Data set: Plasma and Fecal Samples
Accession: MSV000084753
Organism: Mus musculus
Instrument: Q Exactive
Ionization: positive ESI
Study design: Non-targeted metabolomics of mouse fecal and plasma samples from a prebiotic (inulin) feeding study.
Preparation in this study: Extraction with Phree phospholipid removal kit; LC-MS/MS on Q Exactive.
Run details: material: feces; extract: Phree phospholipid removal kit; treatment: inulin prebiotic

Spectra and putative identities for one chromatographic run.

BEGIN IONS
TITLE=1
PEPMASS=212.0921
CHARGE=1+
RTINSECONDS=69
184.0971 100 C9H14NO3+ (loss of CO)
212.0918 70 C10H14NO4+ (precursor)
194.0811 10 C10H12NO3+ (loss of H2O)
166.0863 9 C9H12NO2+ (loss of CH2O2)
114.0555 5 C5H8NO2+ (loss of C5H6O2)
140.0708 5 C7H10NO2+ (loss of C3H4O2)
152.0708 5 C8H10NO2+ (loss of C2H4O2)
195.0768 5
166.0498 4 C8H8NO3+ (loss of C2H6O)
120.0810 4 C8H10N+ (loss of C2H4O4)
125.0238 4 C6H5O3+ (loss of C4H9NO)
END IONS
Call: C10H14NO4+; most likely C10H13NO4 as [M+H]+. No structure assigned.

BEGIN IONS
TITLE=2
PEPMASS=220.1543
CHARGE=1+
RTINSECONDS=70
202.1437 100 C10H20NO3+ (loss of H2O)
90.0555 38 C3H8NO2+ (loss of C7H14O2)
146.0811 21 C6H12NO3+ (loss of C4H10O)
202.1080 16
184.0968 12
220.1533 11 C10H22NO4+ (precursor)
116.0345 6 C4H6NO3+ (loss of C6H16O)
124.0759 5 C7H10NO+ (loss of C3H12O3)
END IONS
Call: The ion is C10H22NO4+.

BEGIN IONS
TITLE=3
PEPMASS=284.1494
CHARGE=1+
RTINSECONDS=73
266.1388 100 C14H20NO4+ (loss of H2O)
105.0704 32 C8H9+ (loss of C6H13NO5)
134.0966 22 C9H12N+ (loss of C5H10O5)
248.1283 10 C14H18NO3+ (loss of 2 H2O)
284.1496 7 C14H22NO5+ (precursor)
END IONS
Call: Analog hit: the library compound | OCC(O)C(O)C(O)C(CO)NCCc1ccccc1 | [M+H]+ | delta -2.0157 | -H2. So [M+H]+ of C14H21NO5. Most simply two fewer hydrogens (one more ring or double bond), position undetermined.

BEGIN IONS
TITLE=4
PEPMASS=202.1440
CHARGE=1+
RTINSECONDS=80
202.1440 100 C10H20NO3+ (precursor)
184.1334 37 C10H18NO2+ (loss of H2O)
114.0554 19 C5H8NO2+ (loss of C5H12O)
130.1229 15 C7H16NO+ (loss of C3H4O2)
184.0975 13
146.0813 13 C6H12NO3+ (loss of C4H8)
128.0709 12 C6H10NO2+ (loss of C4H10O)
116.0710 10 C5H10NO2+ (loss of C5H10O)
156.1021 9 C8H14NO2+ (loss of C2H6O)
142.0864 7 C7H12NO2+ (loss of C3H8O)
86.0607 7 C4H8NO+ (loss of C6H12O2)
132.0658 6 C5H10NO3+ (loss of C5H10)
156.1384 6 C9H18NO+ (loss of CH2O2)
124.0759 6 C7H10NO+ (loss of C3H10O2)
END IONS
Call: The ion is C10H20NO3+.

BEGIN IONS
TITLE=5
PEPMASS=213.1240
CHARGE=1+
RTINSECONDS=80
195.1130 100 C10H15N2O2+ (loss of H2O)
213.1236 85 C10H17N2O3+ (precursor)
177.1024 81 C10H13N2O+ (loss of 2 H2O)
133.0762 11 C8H9N2+ (loss of C2H8O3)
121.0764 11 C7H9N2+ (loss of C3H8O3)
159.0919 10 C10H11N2+ (loss of 3 H2O)
185.1009 6
149.1072 6 C9H13N2+ (loss of CH2O2 + H2O)
147.0919 5 C9H11N2+ (loss of CH6O3)
165.1024 5 C9H13N2O+ (loss of CH4O2)
139.0866 4 C7H11N2O+ (loss of C3H6O2)
END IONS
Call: C10H17N2O3+; most likely C10H16N2O3 as [M+H]+. No structure assigned. Likely class: Diazines.
Chance of each structure for C10H16N2O3 [M+H]+: OCCc1cnc(CCO)c(CCO)n1 (in silico) (15%); CC(O)c1nc(CCO)cnc1CCO (in silico) (3%); other (82%)

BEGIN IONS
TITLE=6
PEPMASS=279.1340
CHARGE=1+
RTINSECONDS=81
116.0710 100 C5H10NO2+ (loss of C9H9NO2)
136.0758 100 C8H10NO+ tyrosine immonium
279.1330 24 C14H19N2O4+ (precursor)
119.0494 7 C8H7O+ (loss of C6H12N2O3)
91.0548 6 C7H7+ benzyl/tropylium
262.1073 4 C14H16NO4+ (loss of NH3)
114.0553 4 C5H8NO2+ (loss of C9H11NO2)
147.0442 4 C9H7O2+ (loss of C5H12N2O2)
END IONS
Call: [M+H]+ of tyrosyl-proline (C14H18N2O4); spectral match. NC(Cc1ccc(O)cc1)C(=O)N1CCCC1C(=O)O. Compound class: Organic acids and derivatives / Carboxylic acids and derivatives.

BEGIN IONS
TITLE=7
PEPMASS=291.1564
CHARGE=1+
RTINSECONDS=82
86.0607 100 C4H8NO+
132.0658 98 C5H10NO3+ (loss of C7H13NO3)
175.0228 28
245.1498 23 C11H21N2O4+ (loss of CH2O2)
86.0971 18 C5H12N+
102.0555 18 C4H8NO2+ (loss of C8H15NO4)
291.1575 14 C12H23N2O6+ (precursor)
114.0555 10 C5H8NO2+ (loss of C7H15NO4)
132.1020 10 C6H14NO2+ (loss of C6H9NO4)
273.1461 8 C12H21N2O5+ (loss of H2O)
116.0711 7 C5H10NO2+ (loss of C7H13NO4)
84.0814 7 C5H10N+
227.1391 7 C11H19N2O3+ (loss of CH2O2 + H2O)
199.1442 5 C10H19N2O2+ (loss of C2H4O4)
END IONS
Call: C12H23N2O6+; most likely C12H22N2O6 as [M+H]+. No structure assigned. Likely class: Carboxylic acids and derivatives.
Chance of each structure for C12H22N2O6 [M+H]+: CCC(C)C(NC(=O)CNC(C(=O)O)C(C)O)C(=O)O (in silico) (7%); CC(C)CC(NC(=O)CNC(C(=O)O)C(C)O)C(=O)O (in silico) (6%); other (87%)

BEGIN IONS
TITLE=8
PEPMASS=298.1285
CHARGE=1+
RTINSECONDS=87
280.1181 100 C14H18NO5+ (loss of H2O)
234.1126 63 C13H16NO3+ (loss of CH2O2 + H2O)
262.1075 56 C14H16NO4+ (loss of 2 H2O)
105.0704 34 C8H9+ (loss of C6H11NO6)
298.1281 29 C14H20NO6+ (precursor)
120.0812 24 C8H10N+ (loss of C6H10O6)
200.1072 17 C13H14NO+ (loss of CH6O5)
132.0810 12 C9H10N+ (loss of C5H10O6)
131.0579 10
166.0864 9 C9H12NO2+ (loss of C5H8O4)
134.0967 9
252.1229 9 C13H18NO4+ (loss of CH2O2)
144.0809 8 C10H10N+ (loss of C4H10O6)
216.1020 7 C13H14NO2+ (loss of CH6O4)
END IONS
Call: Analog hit: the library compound | O=CC(NC(Cc1ccccc1)C(=O)O)C(O)C(O)C(O)CO | [M+H]+ | delta -30.0106 | -CH2O. Ion C14H20NO6+, neutral C14H19NO6. Treat the relationship as a lead only.

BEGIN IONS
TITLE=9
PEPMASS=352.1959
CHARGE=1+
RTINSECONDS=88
202.1440 100 C10H20NO3+ (loss of C5H10O5)
334.1861 78 C15H28NO7+ (loss of H2O)
352.1937 21 C15H30NO8+ (precursor)
220.1547 11 C10H22NO4+ (loss of C5H8O4)
316.1755 10 C15H26NO6+ (loss of 2 H2O)
146.0814 10 C6H12NO3+
120.0812 9 C8H10N+
184.1333 8 C10H18NO2+ (loss of C5H12O6)
237.1202 5
END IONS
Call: C15H30NO8+; most likely C15H29NO8 as [M+H]+. No structure assigned.

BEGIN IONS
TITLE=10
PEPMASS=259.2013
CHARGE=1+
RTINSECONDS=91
84.0815 100 C5H10N+ (loss of C8H17NO3)
130.0866 66 C6H12NO2+ (loss of C7H15NO)
196.1698 63 C12H22NO+ (loss of CH5NO2)
259.2015 54 C13H27N2O3+ (precursor)
242.1751 23 C13H24NO3+ (loss of NH3)
116.0710 23 C5H10NO2+ (loss of C8H17NO)
86.0970 7 C5H12N+ (loss of C8H15NO3)
114.0918 6
105.0703 6
241.1913 5 C13H25N2O2+ (loss of H2O)
END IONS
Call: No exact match. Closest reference: Lys-C8:0, CCCCCCCC(=O)NC(CCCCN)C(=O)O ([M+H]+ 273.2173), shifted by -14.0157 (-CH2). Likely C13H26N2O3, observed as [M+H]+. Treat the relationship as a lead only.

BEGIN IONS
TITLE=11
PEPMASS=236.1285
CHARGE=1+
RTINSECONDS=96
236.1284 100 C13H18NO3+ (precursor)
105.0704 87 C8H9+ (loss of C5H9NO3)
134.0967 10 C9H12N+ (loss of C4H6O3)
218.1182 6 C13H16NO2+ (loss of H2O)
218.1650 6
160.1334 5
176.1072 4 C11H14NO+ (loss of C2H4O2)
146.0966 4 C10H12N+ (loss of C3H6O3)
END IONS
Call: The ion is C13H18NO3+.

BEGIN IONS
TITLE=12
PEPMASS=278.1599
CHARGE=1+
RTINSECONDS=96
260.1494 100 C12H22NO5+ (loss of H2O)
242.1388 52 C12H20NO4+ (loss of 2 H2O)
278.1599 40 C12H24NO6+ (precursor)
111.0445 10 C6H7O2+ (loss of C6H17NO4)
166.1228 7 C10H16NO+ (loss of C2H8O5)
96.0450 7 C5H6NO+ (loss of C7H18O5)
172.0606 6
128.0709 5 C6H10NO2+ (loss of C6H14O4)
204.0867 4 C8H14NO5+ (loss of C4H10O)
END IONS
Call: Best ion formula, uncertain: C12H24NO6+.

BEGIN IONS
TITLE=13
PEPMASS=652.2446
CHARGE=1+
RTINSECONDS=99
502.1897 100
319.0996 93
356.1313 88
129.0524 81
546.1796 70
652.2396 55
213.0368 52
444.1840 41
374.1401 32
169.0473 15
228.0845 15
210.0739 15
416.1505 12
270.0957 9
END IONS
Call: Unassigned.

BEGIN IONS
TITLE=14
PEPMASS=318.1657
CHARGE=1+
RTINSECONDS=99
86.0971 100 C5H12N+
159.0767 83 C6H11N2O3+ (loss of C7H13NO3)
141.0661 71 C6H9N2O2+ (loss of C7H15NO4)
143.1181 68 C7H15N2O+ (loss of C6H9NO5)
187.0716 62 C7H11N2O4+ (loss of C6H13NO2)
132.1021 58 C6H14NO2+ (loss of C7H10N2O4)
189.1236 48 C8H17N2O3+ (loss of C5H7NO3)
102.0555 30 C4H8NO2+
84.0450 26 C4H6NO+
124.0396 23 C6H6NO2+ (loss of C7H18N2O4)
130.0501 17 C5H8NO3+ (loss of C8H16N2O3)
243.1345 13 C11H19N2O4+ (loss of C2H5NO2)
173.1286 11 C8H17N2O2+ (loss of C5H7NO4)
96.0451 10 C5H6NO+
END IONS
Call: C13H24N3O6+; most likely C13H23N3O6 as [M+H]+. No structure assigned.

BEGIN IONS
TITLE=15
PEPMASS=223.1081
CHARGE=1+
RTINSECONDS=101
120.0811 100 C8H10N+ phenylalanine immonium
166.0864 60 C9H12NO2+ (loss of C2H3NO)
177.1024 22 C10H13N2O+ (loss of CH2O2)
END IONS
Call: C11H14N2O3, seen as [M+H]+. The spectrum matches Glycyl-L-phenylalanine, NCC(=O)NC(Cc1ccccc1)C(=O)O (MSI level 2).

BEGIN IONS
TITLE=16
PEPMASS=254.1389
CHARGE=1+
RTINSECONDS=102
236.1282 100 C13H18NO3+ (loss of H2O)
105.0703 49 C8H9+ (loss of C5H11NO4)
254.1387 11 C13H20NO4+ (precursor)
134.0966 7 C9H12N+ (loss of C4H8O4)
END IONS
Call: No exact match. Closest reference: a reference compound, OCC(O)C(O)C(O)CNCCc1ccccc1 ([M+H]+ 256.1543), shifted by -2.0157 (-H2). Ion C13H20NO4+, neutral C13H19NO4. Probably two fewer hydrogens (one more ring or double bond); the site is not known.

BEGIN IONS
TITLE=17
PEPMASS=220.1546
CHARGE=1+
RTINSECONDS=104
202.1440 100 C10H20NO3+ (loss of H2O)
105.0704 47 C8H9+ (loss of C2H13NO4)
146.0813 16 C6H12NO3+ (loss of C4H10O)
220.1546 15 C10H22NO4+ (precursor)
176.1072 13
100.1126 7 C6H14N+ (loss of C4H8O4)
120.0811 7 C8H10N+ (loss of C2H12O4)
90.0556 6 C3H8NO2+ (loss of C7H14O2)
184.1333 5 C10H18NO2+ (loss of 2 H2O)
END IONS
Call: The ion is C10H22NO4+.

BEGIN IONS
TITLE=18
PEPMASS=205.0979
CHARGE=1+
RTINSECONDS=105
188.0708 100 C11H10NO2+ (loss of NH3)
146.0602 73 C9H8NO+ (loss of C2H5NO)
144.0810 11 C10H10N+ (loss of CH3NO2)
118.0655 9 C8H8N+ (loss of C3H5NO2)
159.0919 8 C10H11N2+ (loss of CH2O2)
132.0809 4 C9H10N+ (loss of C2H3NO2)
170.0602 4 C11H8NO+ (loss of H2O + NH3)
205.0977 4 C11H13N2O2+ (precursor)
END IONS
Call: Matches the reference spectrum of Tryptophan. Formula C11H12N2O2, ion [M+H]+, structure NC(Cc1c[nH]c2ccccc12)C(=O)O. Could also be O=C(O)CNCc1c[nH]c2ccccc12. (Organoheterocyclic compounds / Indoles and derivatives)

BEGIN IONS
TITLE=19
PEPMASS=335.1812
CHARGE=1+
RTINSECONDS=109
176.0919 100 C7H14NO4+ (loss of C7H13NO3)
130.0866 83 C6H12NO2+
335.1824 56 C14H27N2O7+ (precursor)
259.1654 38 C12H23N2O4+ (loss of C2H4O3)
100.0763 38 C5H10NO+
158.0814 36 C7H12NO3+ (loss of C7H15NO4)
271.1654 28 C13H23N2O4+ (loss of CH2O2 + H2O)
289.1760 23 C13H25N2O5+ (loss of CH2O2)
132.1022 19 C6H14NO2+
317.1715 16 C14H25N2O6+ (loss of H2O)
86.0971 11 C5H12N+
112.0761 11 C6H10NO+
146.0814 10 C6H12NO3+ (loss of C8H15NO4)
215.1392 8 C10H19N2O3+ (loss of C4H8O4)
END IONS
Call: C14H27N2O7+; most likely C14H26N2O7 as [M+H]+. No structure assigned. Likely class: Carboxylic acids and derivatives.

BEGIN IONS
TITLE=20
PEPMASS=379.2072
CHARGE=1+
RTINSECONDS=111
233.1498 100 C10H21N2O4+ (loss of C6H10O4)
220.1181 97 C9H18NO5+ (loss of C7H13NO3)
379.2079 86 C16H31N2O8+ (precursor)
101.0602 49 C5H9O2+
361.1978 22 C16H29N2O7+ (loss of H2O)
132.1022 20 C6H14NO2+
187.1445 19 C9H19N2O2+ (loss of C7H12O6)
249.0611 17 C9H13O8+ (loss of C7H18N2)
156.1021 16 C8H14NO2+
215.1390 12 C10H19N2O3+ (loss of C6H12O5)
184.0967 12 C9H14NO3+ (loss of C7H17NO5)
86.0970 12 C5H12N+
83.0499 12 C5H7O+
202.1071 11 C9H16NO4+ (loss of C7H15NO4)
END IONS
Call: C16H31N2O8+; most likely C16H30N2O8 as [M+H]+. No structure assigned. Likely class: Carboxylic acids and derivatives.

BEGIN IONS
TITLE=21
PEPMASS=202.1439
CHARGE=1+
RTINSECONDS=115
202.1440 100 C10H20NO3+ (precursor)
184.1334 67 C10H18NO2+ (loss of H2O)
130.1229 24 C7H16NO+ (loss of C3H4O2)
128.0709 19 C6H10NO2+ (loss of C4H10O)
156.1022 19 C8H14NO2+ (loss of C2H6O)
156.1383 16 C9H18NO+ (loss of CH2O2)
114.1281 16 C7H16N+ (loss of C3H4O3)
114.0555 11 C5H8NO2+ (loss of C5H12O)
146.0813 10 C6H12NO3+ (loss of C4H8)
86.0608 9 C4H8NO+ (loss of C6H12O2)
184.0981 7
86.0970 6 C5H12N+ (loss of C5H8O3)
112.0762 6 C6H10NO+ (loss of C4H10O2)
84.0816 6 C5H10N+ (loss of C5H10O3)
END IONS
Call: The ion is C10H20NO3+.

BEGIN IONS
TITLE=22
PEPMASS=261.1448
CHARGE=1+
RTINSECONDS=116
86.0971 100 C5H12N+ (loss of C6H9NO5)
132.1021 66 C6H14NO2+ (loss of C5H7NO3)
84.0451 31 C4H6NO+ (loss of C7H15NO4)
261.1451 20 C11H21N2O5+ (precursor)
198.1127 20 C10H16NO3+ (loss of CH5NO2)
130.0501 16 C5H8NO3+ (loss of C6H13NO2)
244.1181 15 C11H18NO5+ (loss of NH3)
170.1177 5 C9H16NO2+ (loss of C2H5NO3)
END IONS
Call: Putatively gamma-Glutamylleucine (C11H20N2O5, [M+H]+): C(CC(N)C(=O)O)C(=O)NC(CC(C)C)C(=O)O A positional isomer or stereoisomer could give the same spectrum.

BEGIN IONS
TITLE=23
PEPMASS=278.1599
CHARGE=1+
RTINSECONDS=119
260.1493 100 C12H22NO5+ (loss of H2O)
242.1387 50 C12H20NO4+ (loss of 2 H2O)
278.1598 36 C12H24NO6+ (precursor)
204.0867 13 C8H14NO5+ (loss of C4H10O)
111.0444 9 C6H7O2+ (loss of C6H17NO4)
166.1227 7 C10H16NO+ (loss of C2H8O5)
96.0449 4 C5H6NO+ (loss of C7H18O5)
172.0605 4
186.0762 4
END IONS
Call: Best ion formula, uncertain: C12H24NO6+.

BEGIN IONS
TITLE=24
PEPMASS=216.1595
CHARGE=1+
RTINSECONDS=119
216.1596 100 C11H22NO3+ (precursor)
198.1489 17 C11H20NO2+ (loss of H2O)
128.0709 14 C6H10NO2+ (loss of C5H12O)
160.0970 9 C7H14NO3+ (loss of C4H8)
100.1126 5 C6H14N+ (loss of C5H8O3)
110.0604 4 C6H8NO+ (loss of C5H14O2)
88.1127 4 C5H14N+ (loss of C6H8O3)
142.0865 3 C7H12NO2+ (loss of C4H10O)
146.0813 3 C6H12NO3+ (loss of C5H10)
121.0650 3 C8H9O+ (loss of C3H13NO2)
142.1228 3 C8H16NO+ (loss of C3H6O2)
158.1176 2 C8H16NO2+ (loss of C3H6O)
111.0445 2 C6H7O2+ (loss of C5H15NO)
99.0446 2 C5H7O2+ (loss of C6H15NO)
END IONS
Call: The ion is C11H22NO3+.

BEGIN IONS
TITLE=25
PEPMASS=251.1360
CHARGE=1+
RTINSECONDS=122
251.1371 100 C11H20N2NaO3+ (precursor)
138.0528 49 C5H9NNaO2+ (loss of C6H11NO)
154.0840 28 C6H13NNaO2+ (loss of C5H7NO)
86.0972 5 C5H12N+ (loss of C6H8NNaO3)
233.1582 4
84.0814 3 C5H10N+ (loss of C6H10NNaO3)
137.0463 3
163.0391 2
END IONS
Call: C11H20N2NaO3+; most likely C11H20N2O3 as [M+Na]+. No structure assigned. Likely class: Carboxylic acids and derivatives.
Chance of each structure for C11H20N2O3 [M+Na]+: Leucylproline, CC(C)CC(N)C(=O)N1CCCC1C(=O)O (14%); H-Ile-Pro-OH, CCC(C)C(N)C(=O)N1CCCC1C(=O)O (8%); Pro-ile, CCC(C)C(NC(=O)C1CCCN1)C(=O)O (6%); other (72%)

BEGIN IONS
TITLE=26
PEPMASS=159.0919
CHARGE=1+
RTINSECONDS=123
159.0919 100 C10H11N2+ (precursor)
132.0811 58 C9H10N+ (loss of HCN)
99.0446 20
130.0654 11 C9H8N+ (loss of CH3N)
142.0654 9 C10H8N+ (loss of NH3)
128.9511 8
135.9456 4
146.9617 4
117.0579 3
115.0546 3 C9H7+ (loss of CH4N2)
90.9772 3
113.0604 2
END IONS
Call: The ion is C10H11N2+.

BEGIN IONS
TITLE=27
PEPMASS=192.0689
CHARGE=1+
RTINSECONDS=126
104.0533 100 C4H10NS+ (loss of C3H4O3)
144.0657 97 C6H10NO3+ (loss of CH4S)
98.0606 63 C5H8NO+ (loss of C2H6O2S)
150.0585 53 C5H12NO2S+ (loss of C2H2O)
133.0320 37 C5H9O2S+ (loss of C2H5NO)
146.0623 27
136.0619 14
102.0555 8 C4H8NO2+ (loss of C3H6OS)
192.0654 6
END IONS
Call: Level 2: N-acetyl-dl-methionine | C7H13NO3S | [M+H]+ | S(C)CCC(NC(C)=O)C(=O)O Could also be CCCC(=O)NC(CS)C(=O)O. Compound class: Organic acids and derivatives > Carboxylic acids and derivatives.

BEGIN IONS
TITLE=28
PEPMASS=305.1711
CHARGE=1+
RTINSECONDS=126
100.0762 100 C5H10NO+
146.0813 79 C6H12NO3+ (loss of C7H13NO3)
259.1654 38 C12H23N2O4+ (loss of CH2O2)
305.1718 25 C13H25N2O6+ (precursor)
132.1021 12
116.0710 12
287.1607 10 C13H23N2O5+ (loss of H2O)
86.0970 8
82.0658 6 C5H8N+
241.1547 6 C12H21N2O3+ (loss of CH2O2 + H2O)
84.0814 5 C5H10N+
128.0709 5 C6H10NO2+ (loss of C7H15NO4)
215.1393 5 C10H19N2O3+ (loss of C3H6O3)
158.1178 5
END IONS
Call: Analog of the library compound (CC(NC(C(=O)O)C(C)O)C(=O)O); mass difference +113.0841, +C6H11NO. Likely C13H24N2O6, observed as [M+H]+. The scaffold is a hypothesis.

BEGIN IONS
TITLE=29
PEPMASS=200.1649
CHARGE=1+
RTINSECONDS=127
200.1647 100 C11H22NO2+ (precursor)
168.1385 31 C10H18NO+ (loss of CH4O)
182.0815 19
154.0863 19
150.1280 16 C10H16N+ (loss of CH6O2)
112.0761 14 C6H10NO+ (loss of C5H12O)
89.0426 12
128.9510 10
84.0815 9 C5H10N+ (loss of C6H12O2)
98.0606 9 C5H8NO+ (loss of C6H14O)
140.1436 9 C9H18N+ (loss of C2H4O2)
140.0708 8
144.1022 8 C7H14NO2+ (loss of C4H8)
136.0757 6
END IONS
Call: The ion is C11H22NO2+.

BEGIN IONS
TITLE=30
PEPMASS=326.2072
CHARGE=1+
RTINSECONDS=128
213.1236 100 C10H17N2O3+ (loss of C6H11NO)
211.1443 40 C11H19N2O2+ (loss of C5H9NO2)
183.1494 34 C10H19N2O+ (loss of C6H9NO3)
86.0971 18 C5H12N+
116.0710 18 C5H10NO2+
326.2068 16 C16H28N3O4+ (precursor)
98.0607 6 C5H8NO+
308.1594 4
END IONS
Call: C16H28N3O4+; most likely C16H27N3O4 as [M+H]+. No structure assigned.
Chance of each structure for C16H27N3O4 [M+H]+: Ile-Pro-Pro, CCC(C)C(N)C(=O)N1CCCC1C(=O)N1CCCC1C(=O)O (47%); Leu-Pro-Pro, CC(C)CC(N)C(=O)N1CCCC1C(=O)N1CCCC1C(=O)O (32%); other (21%)
